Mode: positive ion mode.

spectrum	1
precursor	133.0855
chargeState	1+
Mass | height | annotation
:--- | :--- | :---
43.018 | 237 | C2H3O+ loss of C4H10O2
45.034 | 1000 | C2H5O+ loss of C4H8O2
105.072 | 134 | 
Interpretation: The ion is C6H13O3+. Confidence 0.96.

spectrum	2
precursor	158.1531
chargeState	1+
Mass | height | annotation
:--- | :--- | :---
41.039 | 313 | C3H5+ loss of C6H15NO
46.029 | 1000 | CH4NO+ loss of C8H16
55.016 | 72 | 
57.071 | 798 | C4H9+ loss of C5H11NO
97.062 | 128 | 
99.083 | 27 | 
102.090 | 660 | 
158.152 | 210 | C9H20NO+ (precursor)
Interpretation: C9H20NO+; most likely C9H19NO as [M+H]+. No structure assigned. Class: Carboxylic acids and derivatives. Confidence 0.99.

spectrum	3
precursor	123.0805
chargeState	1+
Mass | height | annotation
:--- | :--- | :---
41.038 | 162 | C3H5+ loss of C5H6O
43.018 | 1000 | C2H3O+ loss of C6H8
43.055 | 100 | C3H7+ loss of C5H4O
55.054 | 88 | C4H7+ loss of C4H4O
65.038 | 101 | C5H5+ loss of C3H6O
67.053 | 167 | 
68.033 | 120 | 
77.037 | 52 | 
78.047 | 29 | 
79.054 | 388 | C6H7+ loss of C2H4O
79.078 | 38 | 
93.071 | 151 | C7H9+ loss of CH2O
95.045 | 126 | 
95.086 | 560 | C7H11+ loss of CO
105.068 | 55 | 
106.062 | 184 | 
107.047 | 37 | 
123.081 | 906 | C8H11O+ (precursor)
Interpretation: The ion is C8H11O+. Confidence 0.94.

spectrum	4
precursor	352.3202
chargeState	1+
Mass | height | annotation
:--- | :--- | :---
45.046 | 222 | 
69.070 | 503 | C5H9+
71.085 | 251 | C5H11+
81.070 | 1000 | C6H9+
83.085 | 970 | C6H11+
95.084 | 445 | 
96.086 | 269 | 
97.099 | 430 | 
109.101 | 274 | C8H13+
121.101 | 378 | C9H13+
123.116 | 438 | C9H15+
141.126 | 365 | C9H17O+
142.123 | 260 | 
147.116 | 294 | C11H15+
153.128 | 534 | C10H17O+ loss of C12H25NO
155.071 | 242 | 
167.144 | 381 | C11H19O+ loss of C11H23NO
335.295 | 586 | C22H39O2+ loss of NH3
Interpretation: The ion is C22H42NO2+. Confidence 1.00.

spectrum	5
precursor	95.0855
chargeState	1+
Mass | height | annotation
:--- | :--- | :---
41.039 | 435 | C3H5+ loss of C4H6
43.055 | 80 | C3H7+ loss of C4H4
53.037 | 110 | 
55.054 | 419 | C4H7+ loss of C3H4
67.030 | 201 | 
67.054 | 1000 | C5H7+ loss of C2H4
67.080 | 37 | 
68.048 | 46 | 
78.034 | 277 | 
Interpretation: The ion is C7H11+. Confidence 0.92.

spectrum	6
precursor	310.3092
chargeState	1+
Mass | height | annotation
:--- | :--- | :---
43.054 | 238 | C3H7+
55.019 | 378 | C3H3O+
57.070 | 1000 | C4H9+
73.041 | 237 | 
82.072 | 230 | 
83.085 | 375 | C6H11+
86.095 | 153 | 
93.070 | 164 | C7H9+
95.049 | 159 | C6H7O+
95.085 | 184 | C7H11+
98.104 | 240 | 
111.116 | 241 | C8H15+ loss of C12H25NO
135.116 | 272 | C10H15+ loss of C10H25NO
156.136 | 309 | 
172.104 | 331 | 
175.147 | 245 | 
275.273 | 221 | C20H35+ loss of H2O + NH3
310.306 | 261 | C20H40NO+ (precursor)
Interpretation: The ion is C20H40NO+. Confidence 0.91.

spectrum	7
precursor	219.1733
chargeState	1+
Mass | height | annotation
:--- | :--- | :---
41.039 | 181 | C3H5+ loss of C12H18O
57.070 | 1000 | C4H9+ loss of C11H14O
69.069 | 101 | C5H9+ loss of C10H14O
93.067 | 60 | 
97.098 | 91 | 
109.063 | 79 | 
119.083 | 90 | 
135.080 | 33 | 
137.092 | 21 | 
146.105 | 63 | 
159.116 | 163 | C12H15+ loss of C3H8O
161.138 | 25 | 
163.111 | 63 | C11H15O+ loss of C4H8
186.137 | 34 | 
189.127 | 80 | C13H17O+ loss of C2H6
203.139 | 182 | 
219.174 | 667 | C15H23O+ (precursor)
Interpretation: The ion is C15H23O+. Confidence 1.00.
Chance of each structure for C15H22O [M+H]+: C=C1C=C(C(C)(C)C)C(=O)C(C(C)(C)C)=C1: 8%; 3,5-Di-tert-butylbenzaldehyde, CC(C)(C)c1cc(C=O)cc(C(C)(C)C)c1: 5%; none of these: 87%

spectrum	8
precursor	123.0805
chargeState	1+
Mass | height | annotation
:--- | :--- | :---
43.019 | 1000 | C2H3O+ loss of C6H8
55.054 | 232 | C4H7+ loss of C4H4O
67.055 | 337 | C5H7+ loss of C3H4O
79.055 | 363 | C6H7+ loss of C2H4O
81.070 | 426 | C6H9+ loss of C2H2O
83.056 | 33 | 
91.053 | 40 | 
93.069 | 85 | C7H9+ loss of CH2O
95.036 | 29 | 
96.061 | 35 | 
108.056 | 69 | 
108.093 | 69 | 
123.080 | 824 | C8H11O+ (precursor)
Interpretation: The ion is C8H11O+. Confidence 1.00.

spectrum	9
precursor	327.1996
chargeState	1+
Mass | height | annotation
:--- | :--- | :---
45.034 | 870 | C2H5O+
59.060 | 77 | 
73.083 | 42 | 
80.057 | 68 | 
89.060 | 1000 | C4H9O2+ (*CCOCCO)
98.984 | 159 | 
109.065 | 42 | C7H9O+
133.085 | 392 | C6H13O3+ (*CCOCCOCCO)
133.979 | 23 | 
197.143 | 25 | 
251.160 | 51 | 
283.202 | 44 | 
Interpretation: Best structure, with high confidence: heptaethylene glycol, OCCOCCOCCOCCOCCOCCOCCO (C14H30O8, [M+H]+). Class: Organooxygen compounds. Confidence 0.90.
Chance of each structure for C14H30O8 [M+H]+: heptaethylene glycol, OCCOCCOCCOCCOCCOCCOCCO: 90%; none of these: 10%

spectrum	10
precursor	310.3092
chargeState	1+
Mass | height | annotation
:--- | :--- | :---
43.055 | 394 | C3H7+
57.071 | 400 | C4H9+
69.070 | 1000 | C5H9+
71.050 | 333 | C4H7O+
71.085 | 307 | C5H11+
72.046 | 267 | 
73.065 | 312 | C4H9O+
83.086 | 685 | C6H11+
95.086 | 305 | C7H11+
98.069 | 231 | 
100.074 | 378 | 
123.115 | 354 | 
135.079 | 394 | 
149.131 | 213 | C11H17+ loss of C9H23NO
151.148 | 265 | C11H19+ loss of C9H21NO
162.125 | 214 | 
275.272 | 221 | C20H35+ loss of H2O + NH3
294.138 | 215 | 
Interpretation: The ion is C20H40NO+. Confidence 0.92.

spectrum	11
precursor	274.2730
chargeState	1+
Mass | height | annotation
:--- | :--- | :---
43.017 | 24 | 
43.055 | 55 | 
44.049 | 24 | 
62.062 | 44 | 
70.064 | 142 | C4H8N+
85.064 | 50 | 
85.100 | 39 | 
88.075 | 193 | C4H10NO+ loss of C12H26O
102.093 | 32 | 
106.086 | 208 | C4H12NO2+ loss of C12H24
113.057 | 33 | 
131.081 | 35 | 
132.104 | 35 | 
149.094 | 34 | 
191.050 | 35 | 
226.252 | 32 | 
230.248 | 62 | C14H32NO+ loss of C2H4O
274.273 | 1000 | C16H36NO2+ (precursor)
Interpretation: Tentative: Lauryldiethanolamine (C16H35NO2, [M+H]+), CCCCCCCCCCCCN(CCO)CCO, or a close isomer. The spectrum does not place double bonds or branches. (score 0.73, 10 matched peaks).

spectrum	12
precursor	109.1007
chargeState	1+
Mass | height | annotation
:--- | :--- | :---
41.038 | 981 | C3H5+ loss of C5H8
43.018 | 441 | 
53.040 | 766 | C4H5+ loss of C4H8
53.067 | 47 | 
55.054 | 1000 | C4H7+ loss of C4H6
55.078 | 39 | 
65.038 | 309 | C5H5+ loss of C3H8
67.054 | 800 | C5H7+ loss of C3H6
79.054 | 693 | C6H7+ loss of C2H6
79.089 | 37 | 
80.050 | 24 | 
81.067 | 292 | 
82.043 | 384 | 
92.049 | 127 | 
93.056 | 189 | 
109.098 | 152 | 
Interpretation: The ion is C8H13+. Confidence 0.96.

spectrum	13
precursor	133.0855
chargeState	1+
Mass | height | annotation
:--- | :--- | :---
45.034 | 1000 | C2H5O+ loss of C4H8O2
79.054 | 188 | C6H7+ loss of 3 H2O
Interpretation: The ion is C6H13O3+. Confidence 0.93.
Chance of each structure for C6H12O3 [M+H]+: 9-Crown-3, C1COCCOCCO1: 15%; Paraldehyde, CC1OC(C)OC(C)O1: 10%; none of these: 75%

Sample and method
Species: Homo sapiens
Instrument: 6545 Q-TOF LC/MS
Title: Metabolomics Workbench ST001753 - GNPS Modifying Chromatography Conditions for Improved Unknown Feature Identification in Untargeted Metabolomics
Tags: GNPS
